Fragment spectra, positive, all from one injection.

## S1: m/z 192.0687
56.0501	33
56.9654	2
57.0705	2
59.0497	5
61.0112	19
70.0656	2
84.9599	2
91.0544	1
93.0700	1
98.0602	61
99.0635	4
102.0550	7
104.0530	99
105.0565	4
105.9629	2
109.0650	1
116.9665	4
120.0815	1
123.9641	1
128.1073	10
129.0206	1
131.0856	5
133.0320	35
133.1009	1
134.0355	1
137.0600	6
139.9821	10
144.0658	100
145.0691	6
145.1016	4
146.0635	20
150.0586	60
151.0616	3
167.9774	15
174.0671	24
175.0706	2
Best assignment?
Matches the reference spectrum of N-acetyl-dl-methionine. Formula C7H13NO3S, ion [M+H]+, structure CSCCC(NC(C)=O)C(=O)O. The isomer CCCC(=O)NC(CS)C(=O)O fits about as well. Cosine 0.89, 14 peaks. Retention time: 1.1 min.
Peaks: 56.0501 = C3H6N+; 61.0112 = C2H5S+; 98.0602 = C5H8NO+; 102.0550 = C4H8NO2+; 104.0530 = C4H10NS+; 133.0320 = C5H9O2S+; 144.0658 = C6H10NO3+; 146.0635 = C6H12NOS+; 150.0586 = C5H12NO2S+

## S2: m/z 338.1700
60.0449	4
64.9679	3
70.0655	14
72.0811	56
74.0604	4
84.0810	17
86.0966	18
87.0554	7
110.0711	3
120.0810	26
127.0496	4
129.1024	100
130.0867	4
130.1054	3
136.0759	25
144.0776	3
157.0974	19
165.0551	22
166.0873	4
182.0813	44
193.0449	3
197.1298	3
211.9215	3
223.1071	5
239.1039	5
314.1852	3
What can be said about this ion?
C16H24N3O5+; most likely C16H23N3O5 as [M+H]+. No structure assigned. Retention time: 1.1 min.
Possible structures for C16H23N3O5 [M+H]+ (probability): Gly-Val-Tyr, CC(C)C(NC(=O)CN)C(=O)NC(Cc1ccc(O)cc1)C(=O)O (0.19); Val-Gly-Tyr, CC(C)C(N)C(=O)NCC(=O)NC(Cc1ccc(O)cc1)C(=O)O (0.04); not listed (0.77)
Peaks: 70.0655 = C4H8N+; 72.0811 = C4H10N+; 84.0810 = C5H10N+; 86.0966 = C5H12N+; 87.0554 = C3H7N2O+; 120.0810 = C8H10N+; 129.1024 = C6H13N2O+; 136.0759 = C8H10NO+; 157.0974 = C7H13N2O2+; 165.0551 = C9H9O3+; 166.0873 = C9H12NO2+; 182.0813 = C9H12NO3+; 223.1071 = C11H15N2O3+; 239.1039 = C11H15N2O4+

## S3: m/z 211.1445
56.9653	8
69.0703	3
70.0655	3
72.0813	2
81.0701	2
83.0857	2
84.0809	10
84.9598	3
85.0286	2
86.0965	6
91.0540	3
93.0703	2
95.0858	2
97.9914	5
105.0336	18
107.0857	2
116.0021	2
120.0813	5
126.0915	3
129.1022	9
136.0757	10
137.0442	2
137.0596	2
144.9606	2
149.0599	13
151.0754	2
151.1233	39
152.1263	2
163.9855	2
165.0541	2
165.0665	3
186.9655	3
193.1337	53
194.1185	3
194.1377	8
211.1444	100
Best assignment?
Best ion formula, uncertain: C11H19N2O2+. Retention time: 1.2 min.
Peaks: 69.0703 = C5H9+; 70.0655 = C4H8N+; 84.0809 = C5H10N+; 86.0965 = C5H12N+; 91.0540 = C7H7+; 105.0336 = C7H5O+; 120.0813 = C8H10N+; 126.0915 = C7H12NO+; 129.1022 = C6H13N2O+; 136.0757 = C8H10NO+; 151.1233 = C9H15N2+; 193.1337 = C11H17N2O+; 194.1185 = C11H16NO2+; 211.1444 = C11H19N2O2+ (precursor)

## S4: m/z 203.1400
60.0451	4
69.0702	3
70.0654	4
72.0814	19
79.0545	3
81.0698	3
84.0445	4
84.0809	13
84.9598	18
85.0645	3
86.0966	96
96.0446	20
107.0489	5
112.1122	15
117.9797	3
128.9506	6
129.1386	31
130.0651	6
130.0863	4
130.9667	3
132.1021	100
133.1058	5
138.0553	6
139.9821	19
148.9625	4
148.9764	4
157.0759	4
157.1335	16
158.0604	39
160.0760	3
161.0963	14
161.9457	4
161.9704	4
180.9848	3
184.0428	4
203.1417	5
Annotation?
C9H19N2O3+; most likely C9H18N2O3 as [M+H]+. No structure assigned. Class: Carboxylic acids and derivatives. Retention time: 1.3 min.
Possible structures for C9H18N2O3 [M+H]+ (probability): Ala-Ile, CCC(C)C(NC(=O)C(C)N)C(=O)O (0.13); Ala-Leu, CC(C)CC(NC(=O)C(C)N)C(=O)O (0.07); not listed (0.80)
Peaks: 60.0451 = C2H6NO+; 72.0814 = C4H10N+; 84.0809 = C5H10N+; 86.0966 = C5H12N+; 96.0446 = C5H6NO+; 107.0489 = C7H7O+; 112.1122 = C7H14N+; 129.1386 = C7H17N2+; 132.1021 = C6H14NO2+; 157.1335 = C8H17N2O+; 203.1417 = C9H19N2O3+ (precursor)

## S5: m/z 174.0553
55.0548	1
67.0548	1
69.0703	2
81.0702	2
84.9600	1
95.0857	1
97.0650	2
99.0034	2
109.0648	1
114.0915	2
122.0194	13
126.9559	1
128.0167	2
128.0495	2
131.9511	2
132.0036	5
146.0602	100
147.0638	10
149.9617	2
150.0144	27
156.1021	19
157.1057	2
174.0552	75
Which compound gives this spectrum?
C10H8NO2+; most likely C10H7NO2 as [M+H]+. No structure assigned. Retention time: 1.3 min.
Possible structures for C10H7NO2 [M+H]+ (probability): 2-quinolinecarboxylic acid, O=C(O)c1ccc2ccccc2n1 (0.48); not listed (0.52)
Peaks: 146.0602 = C9H8NO+; 174.0552 = C10H8NO2+ (precursor)

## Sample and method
Source: Rattus norvegicus
Instrument: Q Exactive
Material: feces
Study: ONR RatStudy
Repository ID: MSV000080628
